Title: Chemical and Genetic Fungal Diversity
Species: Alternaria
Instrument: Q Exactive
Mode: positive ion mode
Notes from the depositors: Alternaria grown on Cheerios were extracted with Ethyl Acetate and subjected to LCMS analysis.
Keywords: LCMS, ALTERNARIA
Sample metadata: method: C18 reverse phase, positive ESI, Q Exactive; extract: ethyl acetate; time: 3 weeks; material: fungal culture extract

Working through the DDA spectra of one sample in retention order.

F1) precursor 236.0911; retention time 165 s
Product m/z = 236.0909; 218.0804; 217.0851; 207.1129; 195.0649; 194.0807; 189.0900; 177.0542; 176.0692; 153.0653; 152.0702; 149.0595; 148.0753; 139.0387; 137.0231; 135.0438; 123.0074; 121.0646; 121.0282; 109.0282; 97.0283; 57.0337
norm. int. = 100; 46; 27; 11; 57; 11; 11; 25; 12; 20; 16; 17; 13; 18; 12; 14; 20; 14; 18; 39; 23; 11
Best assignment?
Composition C12H14NO4+; not identified further. Estimated probability 1.00.
Peak formulas, by exact mass: 57.0337 C3H5O+; 97.0283 C5H5O2+; 109.0282 C6H5O2+; 121.0282 C7H5O2+; 121.0646 C8H9O+; 135.0438 C8H7O2+; 137.0231 C7H5O3+; 139.0387 C7H7O3+; 148.0753 C9H10NO+; 149.0595 C9H9O2+; 152.0702 C8H10NO2+; 177.0542 C10H9O3+; 194.0807 C10H12NO3+; 195.0649 C10H11O4+; 218.0804 C12H12NO3+; 236.0909 precursor

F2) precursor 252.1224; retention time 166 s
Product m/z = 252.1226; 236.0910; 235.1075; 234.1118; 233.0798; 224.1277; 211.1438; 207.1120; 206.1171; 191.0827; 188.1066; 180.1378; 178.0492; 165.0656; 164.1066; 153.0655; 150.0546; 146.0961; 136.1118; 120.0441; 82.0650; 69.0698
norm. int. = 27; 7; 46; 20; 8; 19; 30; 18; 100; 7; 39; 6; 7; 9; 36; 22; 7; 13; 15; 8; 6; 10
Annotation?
Likely formula C13H17NO4 ([M+H]+, ion C13H18NO4+). Likely class: Carboxylic acids and derivatives. Estimated probability 0.95.
Peak formulas, by exact mass: 69.0698 C5H9+; 82.0650 C5H8N+; 120.0441 C7H6NO+; 136.1118 C9H14N+; 146.0961 C10H12N+; 150.0546 C8H8NO2+; 164.1066 C10H14NO+; 178.0492 C9H8NO3+; 180.1378 C11H18NO+; 188.1066 C12H14NO+; 206.1171 C12H16NO2+; 224.1277 C12H18NO3+; 234.1118 C13H16NO3+; 236.0910 C12H14NO4+; 252.1226 precursor

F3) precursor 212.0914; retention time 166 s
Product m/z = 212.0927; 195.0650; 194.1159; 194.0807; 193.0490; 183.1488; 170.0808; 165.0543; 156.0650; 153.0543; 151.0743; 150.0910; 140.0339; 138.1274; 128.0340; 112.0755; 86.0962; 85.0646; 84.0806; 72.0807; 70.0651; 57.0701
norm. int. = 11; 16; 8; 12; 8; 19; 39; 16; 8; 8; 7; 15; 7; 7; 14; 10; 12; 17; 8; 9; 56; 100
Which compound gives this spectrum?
Likely formula C10H13NO4 ([M+H]+, ion C10H14NO4+). Estimated probability 0.83.
Peak formulas, by exact mass: 57.0701 C4H9+; 70.0651 C4H8N+; 72.0807 C4H10N+; 84.0806 C5H10N+; 85.0646 C5H9O+; 112.0755 C6H10NO+; 128.0340 C5H6NO3+; 140.0339 C6H6NO3+; 150.0910 C9H12NO+; 151.0743 C9H11O2+; 153.0543 C8H9O3+; 156.0650 C7H10NO3+; 165.0543 C9H9O3+; 170.0808 C8H12NO3+; 194.0807 C10H12NO3+; 195.0650 C10H11O4+; 212.0927 precursor

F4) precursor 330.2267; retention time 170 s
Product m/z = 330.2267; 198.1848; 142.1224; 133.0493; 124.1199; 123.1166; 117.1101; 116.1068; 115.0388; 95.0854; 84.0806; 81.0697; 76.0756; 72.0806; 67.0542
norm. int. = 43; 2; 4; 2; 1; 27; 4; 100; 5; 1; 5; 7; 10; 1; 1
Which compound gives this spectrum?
Likely formula C17H31NO5 ([M+H]+, ion C17H32NO5+). Likely class: Fatty Acyls. Estimated probability 0.97.
Structure candidates for C17H31NO5 [M+H]+, most likely first: COCCN1C(C)(C)CC(OC(=O)CCCC(=O)O)CC1(C)C (in silico), p=0.09; COCCN1C(C)(C)CC(OC(=O)CCC(=O)OC)CC1(C)C (in silico), p=0.06; other, p=0.85
Peak formulas, by exact mass: 76.0756 C3H10NO+; 81.0697 C6H9+; 84.0806 C5H10N+; 115.0388 C5H7O3+; 116.1068 C6H14NO+; 123.1166 C9H15+; 142.1224 C8H16NO+; 330.2267 precursor

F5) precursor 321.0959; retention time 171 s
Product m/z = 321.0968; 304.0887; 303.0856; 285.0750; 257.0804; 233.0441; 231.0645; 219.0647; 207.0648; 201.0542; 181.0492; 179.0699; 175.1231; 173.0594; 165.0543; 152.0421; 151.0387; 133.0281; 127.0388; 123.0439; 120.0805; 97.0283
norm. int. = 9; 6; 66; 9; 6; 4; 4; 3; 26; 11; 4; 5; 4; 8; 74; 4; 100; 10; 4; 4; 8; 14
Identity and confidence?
Composition C16H17O7+; not identified further. Estimated probability 1.00.
Peak formulas, by exact mass: 97.0283 C5H5O2+; 133.0281 C8H5O2+; 151.0387 C8H7O3+; 165.0543 C9H9O3+; 173.0594 C11H9O2+; 179.0699 C10H11O3+; 181.0492 C9H9O4+; 201.0542 C12H9O3+; 207.0648 C11H11O4+; 233.0441 C12H9O5+; 257.0804 C15H13O4+; 285.0750 C16H13O5+; 303.0856 C16H15O6+; 321.0968 precursor

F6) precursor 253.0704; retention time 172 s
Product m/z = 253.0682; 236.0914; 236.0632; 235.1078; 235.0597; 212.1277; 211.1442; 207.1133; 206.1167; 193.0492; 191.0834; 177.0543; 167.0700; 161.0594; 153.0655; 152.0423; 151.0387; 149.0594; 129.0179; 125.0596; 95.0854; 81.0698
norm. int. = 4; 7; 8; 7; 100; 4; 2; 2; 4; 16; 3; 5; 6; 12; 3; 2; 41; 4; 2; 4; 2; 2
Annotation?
Likely formula C12H12O6 ([M+H]+, ion C12H13O6+). Estimated probability 0.97.
Structure candidates for C12H12O6 [M+H]+, most likely first: Cc1cc(O)cc2c1C(=O)CC(O)(CC(=O)O)O2 (in silico), p=0.10; 5-(2,4-dihydroxy-6-methylphenyl)-3,5-dioxopentanoic acid, Cc1cc(O)cc(O)c1C(=O)CC(=O)CC(=O)O, p=0.06; CC1(O)CC(=O)c2c(CC(=O)O)cc(O)cc2O1 (in silico), p=0.06; other, p=0.78
Peak formulas, by exact mass: 125.0596 C7H9O2+; 151.0387 C8H7O3+; 161.0594 C10H9O2+; 167.0700 C9H11O3+; 177.0543 C10H9O3+; 193.0492 C10H9O4+; 235.0597 C12H11O5+; 253.0682 precursor

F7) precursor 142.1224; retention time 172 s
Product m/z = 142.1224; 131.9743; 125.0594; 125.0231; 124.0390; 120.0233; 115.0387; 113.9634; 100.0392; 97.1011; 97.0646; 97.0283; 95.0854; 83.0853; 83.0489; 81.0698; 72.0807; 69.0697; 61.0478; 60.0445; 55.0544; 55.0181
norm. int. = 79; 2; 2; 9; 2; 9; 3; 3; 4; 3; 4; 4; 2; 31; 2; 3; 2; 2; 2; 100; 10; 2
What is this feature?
Likely formula C8H15NO ([M+H]+, ion C8H16NO+). Estimated probability 0.93.
Structure candidates for C8H15NO [M+H]+, most likely first: N-Cyclohexylacetamide, CC(=O)NC1CCCCC1, p=0.47; other, p=0.53
Peak formulas, by exact mass: 55.0544 C4H7+; 60.0445 C2H6NO+; 83.0853 C6H11+; 142.1224 precursor

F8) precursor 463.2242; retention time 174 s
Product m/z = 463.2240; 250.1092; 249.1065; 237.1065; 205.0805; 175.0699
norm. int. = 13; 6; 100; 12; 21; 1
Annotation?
No annotation.

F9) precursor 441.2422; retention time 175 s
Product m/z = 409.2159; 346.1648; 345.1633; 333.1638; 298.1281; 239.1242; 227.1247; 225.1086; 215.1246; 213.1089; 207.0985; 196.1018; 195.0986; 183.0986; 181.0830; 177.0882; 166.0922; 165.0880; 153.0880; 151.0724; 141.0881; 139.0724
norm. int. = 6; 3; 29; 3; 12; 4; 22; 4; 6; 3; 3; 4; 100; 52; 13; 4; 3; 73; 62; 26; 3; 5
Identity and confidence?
Unassigned.

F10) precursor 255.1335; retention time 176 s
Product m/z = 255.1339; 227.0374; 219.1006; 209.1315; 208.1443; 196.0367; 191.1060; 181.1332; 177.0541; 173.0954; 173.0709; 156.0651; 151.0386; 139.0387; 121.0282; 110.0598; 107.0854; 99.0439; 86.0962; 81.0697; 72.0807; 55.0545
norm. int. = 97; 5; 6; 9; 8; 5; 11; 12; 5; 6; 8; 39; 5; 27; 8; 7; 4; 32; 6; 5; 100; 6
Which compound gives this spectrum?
Composition C12H19N2O4+; not identified further. Likely class: Carboxylic acids and derivatives. Estimated probability 0.98.
Peak formulas, by exact mass: 55.0545 C4H7+; 72.0807 C4H10N+; 81.0697 C6H9+; 86.0962 C5H12N+; 99.0439 C5H7O2+; 107.0854 C8H11+; 110.0598 C6H8NO+; 121.0282 C7H5O2+; 139.0387 C7H7O3+; 151.0386 C8H7O3+; 156.0651 C7H10NO3+; 173.0709 C10H9N2O+; 177.0541 C10H9O3+; 181.1332 C10H17N2O+; 255.1339 precursor

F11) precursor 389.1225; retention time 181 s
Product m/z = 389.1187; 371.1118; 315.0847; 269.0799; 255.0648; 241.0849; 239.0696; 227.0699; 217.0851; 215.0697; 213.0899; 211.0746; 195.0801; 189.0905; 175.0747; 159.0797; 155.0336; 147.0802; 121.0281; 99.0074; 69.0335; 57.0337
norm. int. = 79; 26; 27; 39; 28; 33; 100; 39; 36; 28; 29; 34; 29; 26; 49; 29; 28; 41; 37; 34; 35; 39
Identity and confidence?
No confident match or formula.

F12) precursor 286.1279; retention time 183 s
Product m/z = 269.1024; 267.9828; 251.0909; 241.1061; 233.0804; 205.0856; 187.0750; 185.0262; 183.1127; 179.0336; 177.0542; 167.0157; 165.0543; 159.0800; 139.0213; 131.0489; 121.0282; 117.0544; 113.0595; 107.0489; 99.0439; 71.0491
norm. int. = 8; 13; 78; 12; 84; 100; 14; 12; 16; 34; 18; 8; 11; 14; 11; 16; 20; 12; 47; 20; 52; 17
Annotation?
Likely formula C13H16O6 ([M+NH4]+, ion C13H20NO6+). Estimated probability 0.98.
Peak formulas, by exact mass: 71.0491 C4H7O+; 99.0439 C5H7O2+; 107.0489 C7H7O+; 113.0595 C6H9O2+; 117.0544 C5H9O3+; 121.0282 C7H5O2+; 131.0489 C9H7O+; 159.0800 C11H11O+; 165.0543 C9H9O3+; 177.0542 C10H9O3+; 187.0750 C12H11O2+; 205.0856 C12H13O3+; 233.0804 C13H13O4+; 241.1061 C12H17O5+; 251.0909 C13H15O5+; 269.1024 C13H17O6+

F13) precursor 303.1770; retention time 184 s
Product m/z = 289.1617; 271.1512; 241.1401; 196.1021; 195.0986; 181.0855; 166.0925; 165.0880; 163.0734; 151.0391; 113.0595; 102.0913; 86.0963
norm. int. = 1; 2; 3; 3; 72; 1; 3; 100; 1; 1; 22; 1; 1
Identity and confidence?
Composition C11H23N6O4+; not identified further. Estimated probability 0.90.
Peak formulas, by exact mass: 113.0595 C6H9O2+; 165.0880 C6H9N6+

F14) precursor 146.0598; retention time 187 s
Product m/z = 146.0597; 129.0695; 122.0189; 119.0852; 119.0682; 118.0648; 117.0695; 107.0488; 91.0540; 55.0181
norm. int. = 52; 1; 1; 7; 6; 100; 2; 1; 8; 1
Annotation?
Composition C9H8NO+; not identified further. Estimated probability 1.00.
Peak formulas, by exact mass: 91.0540 C7H7+; 118.0648 C8H8N+; 146.0597 precursor

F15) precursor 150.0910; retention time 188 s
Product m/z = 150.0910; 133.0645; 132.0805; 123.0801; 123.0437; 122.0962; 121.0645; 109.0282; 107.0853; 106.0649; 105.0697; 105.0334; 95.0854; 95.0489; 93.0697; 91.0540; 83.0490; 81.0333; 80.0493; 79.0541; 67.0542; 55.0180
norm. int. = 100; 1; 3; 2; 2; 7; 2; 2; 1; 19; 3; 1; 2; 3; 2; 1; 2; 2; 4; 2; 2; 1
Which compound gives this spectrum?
Composition C9H12NO+; not identified further. Estimated probability 1.00.
Peak formulas, by exact mass: 55.0180 C3H3O+; 67.0542 C5H7+; 79.0541 C6H7+; 80.0493 C5H6N+; 81.0333 C5H5O+; 83.0490 C5H7O+; 91.0540 C7H7+; 93.0697 C7H9+; 95.0489 C6H7O+; 95.0854 C7H11+; 105.0334 C7H5O+; 105.0697 C8H9+; 106.0649 C7H8N+; 107.0853 C8H11+; 121.0645 C8H9O+; 122.0962 C8H12N+; 123.0801 C8H11O+; 132.0805 C9H10N+; 133.0645 C9H9O+; 150.0910 precursor

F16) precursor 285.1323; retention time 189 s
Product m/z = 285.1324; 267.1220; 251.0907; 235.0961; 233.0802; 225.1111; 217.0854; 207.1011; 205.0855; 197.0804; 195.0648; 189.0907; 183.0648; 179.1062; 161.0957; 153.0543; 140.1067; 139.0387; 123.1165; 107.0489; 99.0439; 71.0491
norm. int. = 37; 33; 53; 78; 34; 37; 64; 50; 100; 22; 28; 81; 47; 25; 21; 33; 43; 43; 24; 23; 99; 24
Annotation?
Likely formula C14H20O6 ([M+H]+, ion C14H21O6+). Estimated probability 0.95.
Peak formulas, by exact mass: 71.0491 C4H7O+; 99.0439 C5H7O2+; 107.0489 C7H7O+; 123.1165 C9H15+; 139.0387 C7H7O3+; 153.0543 C8H9O3+; 161.0957 C11H13O+; 179.1062 C11H15O2+; 183.0648 C9H11O4+; 189.0907 C12H13O2+; 195.0648 C10H11O4+; 197.0804 C10H13O4+; 205.0855 C12H13O3+; 207.1011 C12H15O3+; 217.0854 C13H13O3+; 225.1111 C12H17O4+; 233.0802 C13H13O4+; 235.0961 C13H15O4+; 251.0907 C13H15O5+; 267.1220 C14H19O5+; 285.1324 precursor

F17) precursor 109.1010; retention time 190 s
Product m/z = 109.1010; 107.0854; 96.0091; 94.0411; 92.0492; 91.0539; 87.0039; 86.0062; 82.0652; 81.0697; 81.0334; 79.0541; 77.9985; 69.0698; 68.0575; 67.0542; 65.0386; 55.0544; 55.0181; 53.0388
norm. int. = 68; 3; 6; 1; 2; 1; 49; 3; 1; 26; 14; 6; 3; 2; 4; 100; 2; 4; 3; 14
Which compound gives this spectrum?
Composition C8H13+; not identified further. Estimated probability 1.00.
Peak formulas, by exact mass: 53.0388 C4H5+; 55.0544 C4H7+; 67.0542 C5H7+; 79.0541 C6H7+; 81.0697 C6H9+; 109.1010 precursor

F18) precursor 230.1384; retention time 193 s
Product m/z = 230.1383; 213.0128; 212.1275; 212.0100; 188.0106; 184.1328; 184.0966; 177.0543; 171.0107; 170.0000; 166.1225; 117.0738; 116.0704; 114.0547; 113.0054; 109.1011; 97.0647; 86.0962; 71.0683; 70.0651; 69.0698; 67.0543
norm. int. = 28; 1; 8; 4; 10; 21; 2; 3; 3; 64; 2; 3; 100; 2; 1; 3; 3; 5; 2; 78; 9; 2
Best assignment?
Likely formula C11H19NO4 ([M+H]+, ion C11H20NO4+). Likely class: Carboxylic acids and derivatives. Estimated probability 0.97.
Structure candidates for C11H19NO4 [M+H]+, most likely first: CCCC(O)CC(=O)N1CCCC1C(=O)O (in silico), p=0.09; CC(C)CC(O)C(=O)N1CCCC1C(=O)O (in silico), p=0.05; other, p=0.86
Peak formulas, by exact mass: 69.0698 C5H9+; 70.0651 C4H8N+; 86.0962 C5H12N+; 116.0704 C5H10NO2+; 184.1328 C10H18NO2+; 212.1275 C11H18NO3+; 230.1383 precursor

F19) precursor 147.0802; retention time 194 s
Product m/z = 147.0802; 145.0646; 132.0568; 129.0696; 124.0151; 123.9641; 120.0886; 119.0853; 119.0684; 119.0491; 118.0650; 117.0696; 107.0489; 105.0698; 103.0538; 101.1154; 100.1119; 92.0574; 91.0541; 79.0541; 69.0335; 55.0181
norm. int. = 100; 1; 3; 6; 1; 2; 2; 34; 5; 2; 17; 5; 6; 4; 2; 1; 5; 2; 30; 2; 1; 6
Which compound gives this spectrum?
Composition C10H11O+; not identified further. Estimated probability 1.00.
Peak formulas, by exact mass: 55.0181 C3H3O+; 79.0541 C6H7+; 91.0541 C7H7+; 103.0538 C8H7+; 105.0698 C8H9+; 107.0489 C7H7O+; 117.0696 C9H9+; 119.0491 C8H7O+; 119.0853 C9H11+; 129.0696 C10H9+; 132.0568 C9H8O+•; 147.0802 precursor

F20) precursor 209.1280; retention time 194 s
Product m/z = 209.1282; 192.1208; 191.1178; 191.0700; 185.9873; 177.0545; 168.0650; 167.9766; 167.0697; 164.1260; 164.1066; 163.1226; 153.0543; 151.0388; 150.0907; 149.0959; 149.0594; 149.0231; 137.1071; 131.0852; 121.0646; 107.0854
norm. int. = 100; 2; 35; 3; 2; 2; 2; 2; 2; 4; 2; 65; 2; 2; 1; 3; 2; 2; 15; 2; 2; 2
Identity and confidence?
Composition C11H17N2O2+; not identified further. Estimated probability 0.98.
Peak formulas, by exact mass: 137.1071 C8H13N2+; 149.0959 C10H13O+; 163.1226 C10H15N2+; 191.1178 C11H15N2O+; 209.1282 precursor

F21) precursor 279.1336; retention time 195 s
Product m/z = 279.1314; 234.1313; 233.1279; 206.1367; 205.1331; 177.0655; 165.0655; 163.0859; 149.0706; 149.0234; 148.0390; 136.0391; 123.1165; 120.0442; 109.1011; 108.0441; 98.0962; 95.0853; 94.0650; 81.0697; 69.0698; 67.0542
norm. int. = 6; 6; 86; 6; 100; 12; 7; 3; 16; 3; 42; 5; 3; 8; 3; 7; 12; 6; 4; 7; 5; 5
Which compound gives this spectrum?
Ion formula probably C14H19N2O4+. Estimated probability 0.69.
Peak formulas, by exact mass: 67.0542 C5H7+; 69.0698 C5H9+; 81.0697 C6H9+; 95.0853 C7H11+; 98.0962 C6H12N+; 108.0441 C6H6NO+; 120.0442 C7H6NO+; 136.0391 C7H6NO2+; 148.0390 C8H6NO2+; 149.0706 C8H9N2O+; 165.0655 C8H9N2O2+; 177.0655 C9H9N2O2+; 205.1331 C12H17N2O+; 233.1279 C13H17N2O2+; 279.1314 precursor

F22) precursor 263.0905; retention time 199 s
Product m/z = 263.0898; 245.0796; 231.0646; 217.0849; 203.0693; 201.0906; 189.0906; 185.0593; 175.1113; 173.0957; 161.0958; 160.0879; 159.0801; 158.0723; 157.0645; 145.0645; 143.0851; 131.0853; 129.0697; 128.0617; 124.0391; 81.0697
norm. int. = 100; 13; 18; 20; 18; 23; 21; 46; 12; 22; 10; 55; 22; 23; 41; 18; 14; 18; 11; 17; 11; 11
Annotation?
Composition C14H15O5+; not identified further. Estimated probability 0.99.
Structure candidates for C14H14O5 [M+H]+, most likely first: COc1cc(C)c2c(c1)C1OC(=O)CC1(C)OC2=O, p=0.06; COC(=O)C12CC(=O)OC1c1cc(OC)ccc1C2, p=0.05; CC=C1C(=O)OC23C=CC4C(OC)=COC(OC12)C43 (in silico), p=0.05; COC(=O)C1=CC2C=C(C)C1C1(CCC(=O)O1)C2=O, p=0.03; other, p=0.81
Peak formulas, by exact mass: 81.0697 C6H9+; 128.0617 C10H8+•; 129.0697 C10H9+; 131.0853 C10H11+; 143.0851 C11H11+; 145.0645 C10H9O+; 157.0645 C11H9O+; 158.0723 C11H10O+•; 159.0801 C11H11O+; 160.0879 C11H12O+•; 161.0958 C11H13O+; 173.0957 C12H13O+; 175.1113 C12H15O+; 185.0593 C12H9O2+; 189.0906 C12H13O2+; 201.0906 C13H13O2+; 203.0693 C12H11O3+; 217.0849 C13H13O3+; 231.0646 C13H11O4+; 245.0796 C14H13O4+; 263.0898 precursor

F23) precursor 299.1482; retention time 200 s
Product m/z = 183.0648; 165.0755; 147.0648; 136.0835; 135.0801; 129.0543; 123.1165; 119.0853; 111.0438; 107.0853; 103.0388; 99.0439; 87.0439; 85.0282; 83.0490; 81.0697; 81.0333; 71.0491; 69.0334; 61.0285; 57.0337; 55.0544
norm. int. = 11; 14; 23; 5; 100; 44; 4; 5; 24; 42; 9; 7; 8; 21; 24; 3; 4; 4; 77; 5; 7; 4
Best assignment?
Likely formula C15H22O6 ([M+H]+, ion C15H23O6+). Estimated probability 0.98.
Structure candidates for C15H22O6 [M+H]+, most likely first: Cc1ccc(C2OCC(O)C(C(O)C(O)CO)O2)cc1C, p=0.14; Cc1ccc(C2OC(CO)C(O)C(C(O)CO)O2)cc1C, p=0.11; Cc1ccc(C2OCC(O)C(C(O)C(O)CO)O2)c(C)c1, p=0.05; other, p=0.70
Peak formulas, by exact mass: 55.0544 C4H7+; 57.0337 C3H5O+; 61.0285 C2H5O2+; 69.0334 C4H5O+; 71.0491 C4H7O+; 81.0333 C5H5O+; 83.0490 C5H7O+; 85.0282 C4H5O2+; 87.0439 C4H7O2+; 99.0439 C5H7O2+; 103.0388 C4H7O3+; 107.0853 C8H11+; 111.0438 C6H7O2+; 119.0853 C9H11+; 123.1165 C9H15+; 129.0543 C6H9O3+; 135.0801 C9H11O+; 147.0648 C6H11O4+; 165.0755 C6H13O5+; 183.0648 C9H11O4+

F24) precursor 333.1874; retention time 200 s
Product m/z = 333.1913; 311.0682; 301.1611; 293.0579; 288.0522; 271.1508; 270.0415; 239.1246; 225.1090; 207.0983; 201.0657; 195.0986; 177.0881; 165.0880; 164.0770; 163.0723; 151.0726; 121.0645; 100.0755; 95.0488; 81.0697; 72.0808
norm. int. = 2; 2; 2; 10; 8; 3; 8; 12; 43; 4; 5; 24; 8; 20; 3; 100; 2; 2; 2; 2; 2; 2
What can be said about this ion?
Likely formula C12H24N6O5 ([M+H]+, ion C12H25N6O5+). Estimated probability 0.96.
Structure candidates for C12H24N6O5 [M+H]+, most likely first: COCN(COC)c1nc(NCO)nc(N(COC)COC)n1, p=0.47; COCNc1nc(N(CO)COC)nc(N(COC)COC)n1, p=0.30; other, p=0.23
Peak formulas, by exact mass: 163.0723 C6H7N6+; 165.0880 C6H9N6+; 177.0881 C7H9N6+; 239.1246 C9H15N6O2+; 333.1913 precursor

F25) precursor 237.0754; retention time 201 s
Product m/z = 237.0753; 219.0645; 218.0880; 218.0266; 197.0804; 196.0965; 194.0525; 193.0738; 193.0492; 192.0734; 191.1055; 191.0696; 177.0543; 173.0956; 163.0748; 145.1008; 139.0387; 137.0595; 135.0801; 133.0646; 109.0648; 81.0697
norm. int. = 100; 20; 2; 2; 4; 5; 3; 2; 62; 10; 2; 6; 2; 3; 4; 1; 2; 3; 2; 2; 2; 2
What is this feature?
Likely formula C12H12O5 ([M+H]+, ion C12H13O5+). Estimated probability 0.83.
Peak formulas, by exact mass: 137.0595 C8H9O2+; 163.0748 C10H11O2+; 191.0696 C11H11O3+; 193.0492 C10H9O4+; 219.0645 C12H11O4+; 237.0753 precursor
